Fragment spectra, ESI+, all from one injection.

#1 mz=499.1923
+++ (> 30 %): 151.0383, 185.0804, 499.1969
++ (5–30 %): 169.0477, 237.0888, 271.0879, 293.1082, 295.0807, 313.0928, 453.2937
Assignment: Ion C25H32NaO9+, likely [M+Na]+ of C25H32O9; structure open. This ion alone may not settle the call. (p = 0.92). Elutes at 3.5 min.
Peak formulas, by exact mass: m/z 499.1969 C25H32NaO9+ (precursor); m/z 313.0928 C14H17O8+ (loss of C11H15NaO); m/z 237.0888 C14H14NaO2+; m/z 185.0804 C9H13O4+; m/z 169.0477 C6H10NaO4+; m/z 151.0383 C8H7O3+

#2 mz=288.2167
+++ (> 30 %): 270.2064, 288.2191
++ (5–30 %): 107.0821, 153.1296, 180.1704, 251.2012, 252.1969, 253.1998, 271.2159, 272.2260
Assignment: Ion formula C15H30NO4+; adduct and structure open. (p = 0.98). Elutes at 4.1 min.
Peak formulas, by exact mass: m/z 288.2191 C15H30NO4+ (precursor); m/z 270.2064 C15H28NO3+ (loss of H2O); m/z 252.1969 C15H26NO2+ (loss of 2 H2O)

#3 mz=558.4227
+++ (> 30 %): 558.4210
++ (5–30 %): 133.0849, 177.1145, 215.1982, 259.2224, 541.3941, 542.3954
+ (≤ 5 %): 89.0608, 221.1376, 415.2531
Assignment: Ion formula C27H60NO10+; adduct and structure open. Class: Organooxygen compounds. (p = 0.99). Elutes at 5.6 min.
Peak formulas, by exact mass: m/z 558.4210 C27H60NO10+ (precursor); m/z 541.3941 C27H57O10+ (loss of NH3); m/z 415.2531 C18H39O10+ (loss of C9H21N); m/z 221.1376 C10H21O5+; m/z 177.1145 C11H15NO+•; m/z 133.0849 C6H13O3+; m/z 89.0608 C4H9O2+

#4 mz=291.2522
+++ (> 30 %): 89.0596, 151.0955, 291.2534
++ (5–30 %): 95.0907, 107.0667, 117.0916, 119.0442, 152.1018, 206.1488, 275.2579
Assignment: Ion C16H35O4+, likely [M+H]+ of C16H34O4; structure open. Class: Organooxygen compounds. (p = 0.94). Elutes at 5.9 min.
Peak formulas, by exact mass: m/z 291.2534 C16H35O4+ (precursor); m/z 151.0955 C6H15O4+ (loss of C10H20); m/z 117.0916 C6H13O2+ (loss of C10H22O2)
Candidates for C16H34O4 [M+H]+, with the chance of each: 0.30 2-[2-(2-decoxyethoxy)ethoxy]ethanol, CCCCCCCCCCOCCOCCOCCO; 0.04 2-[2-[2-(2-methylnonoxy)ethoxy]ethoxy]ethanol, CCCCCCCC(C)COCCOCCOCCO; 0.66 other

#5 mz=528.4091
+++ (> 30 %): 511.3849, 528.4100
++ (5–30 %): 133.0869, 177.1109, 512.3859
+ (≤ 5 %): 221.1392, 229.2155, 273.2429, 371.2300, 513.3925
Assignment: Ion C26H58NO9+, likely [M+NH4]+ of C26H54O9; structure open. Class: Organooxygen compounds. (p = 0.96). Elutes at 5.9 min.
Peak formulas, by exact mass: m/z 528.4100 C26H58NO9+ (precursor); m/z 511.3849 C26H55O9+ (loss of NH3); m/z 371.2300 C16H35O9+ (loss of C10H23N); m/z 273.2429 C16H33O3+; m/z 229.2155 C14H29O2+; m/z 221.1392 C10H21O5+; m/z 177.1109 C8H17O4+; m/z 133.0869 C6H13O3+
Candidates for C26H54O9 [M+NH4]+, with the chance of each: 0.48 CCCCCCCCCCOCCOCCOCCOCCOCCOCCOCCOCCO; 0.05 CC(C)CCCCCCCOCCOCCOCCOCCOCCOCCOCCOCCO; 0.04 CCCCCC(CCC)COCCOCCOCCOCCOCCOCCOCCOCCO; 0.43 other

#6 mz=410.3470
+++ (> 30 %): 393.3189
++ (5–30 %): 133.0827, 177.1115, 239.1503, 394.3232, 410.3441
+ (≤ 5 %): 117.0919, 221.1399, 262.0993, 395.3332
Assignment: Ion C21H48NO6+, likely [M+NH4]+ of C21H44O6; structure open. (p = 0.96). Elutes at 6.3 min.
Peak formulas, by exact mass: m/z 410.3441 C21H48NO6+ (precursor); m/z 393.3189 C21H45O6+ (loss of NH3); m/z 239.1503 C10H23O6+ (loss of C11H25N); m/z 117.0919 C6H13O2+
Candidates for C21H44O6 [M+NH4]+, with the chance of each: 0.45 2-[2-[2-[2-(2-undecoxyethoxy)ethoxy]ethoxy]ethoxy]ethanol, CCCCCCCCCCCOCCOCCOCCOCCOCCO; 0.09 CC(C)CCCCCCCCOCCOCCOCCOCCOCCO; 0.07 CCC(C)CCCCCCCOCCOCCOCCOCCOCCO; 0.04 CCCCCCCC(C)CCOCCOCCOCCOCCOCCO; 0.35 other

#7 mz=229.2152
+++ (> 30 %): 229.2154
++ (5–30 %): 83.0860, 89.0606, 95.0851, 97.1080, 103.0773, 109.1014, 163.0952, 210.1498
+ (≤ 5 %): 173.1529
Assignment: Ion C14H29O2+, likely [M+H]+ of C14H28O2; structure open. (p = 0.96). Elutes at 6.9 min.
Peak formulas, by exact mass: m/z 229.2154 C14H29O2+ (precursor); m/z 173.1529 C10H21O2+ (loss of C4H8); m/z 109.1014 C8H13+ (loss of C6H16O2); m/z 95.0851 C7H11+ (loss of C7H18O2); m/z 83.0860 C6H11+ (loss of C8H18O2)

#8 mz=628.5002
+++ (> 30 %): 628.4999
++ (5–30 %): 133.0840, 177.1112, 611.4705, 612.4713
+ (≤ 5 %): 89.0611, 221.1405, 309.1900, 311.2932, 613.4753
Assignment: Ion formula C32H70NO10+; adduct and structure open. Class: Organooxygen compounds. (p = 0.98). Elutes at 7.2 min.
Peak formulas, by exact mass: m/z 628.4999 C32H70NO10+ (precursor); m/z 611.4705 C32H67O10+ (loss of NH3); m/z 311.2932 C20H39O2+; m/z 309.1900 C14H29O7+; m/z 221.1405 C13H19NO2+•; m/z 177.1112 C8H17O4+

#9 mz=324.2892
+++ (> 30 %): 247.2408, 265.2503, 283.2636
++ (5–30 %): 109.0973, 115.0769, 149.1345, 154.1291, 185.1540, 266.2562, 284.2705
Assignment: Ion formula C20H38NO2+; adduct and structure open. (p = 0.97). Elutes at 7.6 min.
Peak formulas, by exact mass: m/z 283.2636 C18H35O2+ (loss of C2H3N); m/z 265.2503 C18H33O+ (loss of C2H5NO); m/z 247.2408 C18H31+ (loss of C2H7NO2); m/z 185.1540 C11H21O2+ (loss of C9H17N)

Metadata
Species: Homo sapiens
Instrument: maXis
Study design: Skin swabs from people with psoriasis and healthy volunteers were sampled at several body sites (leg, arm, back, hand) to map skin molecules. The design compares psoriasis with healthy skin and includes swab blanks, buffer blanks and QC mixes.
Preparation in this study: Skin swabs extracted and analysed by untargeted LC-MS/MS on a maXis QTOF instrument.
Clinical group: psoriasis
Material: skin swab
Dataset: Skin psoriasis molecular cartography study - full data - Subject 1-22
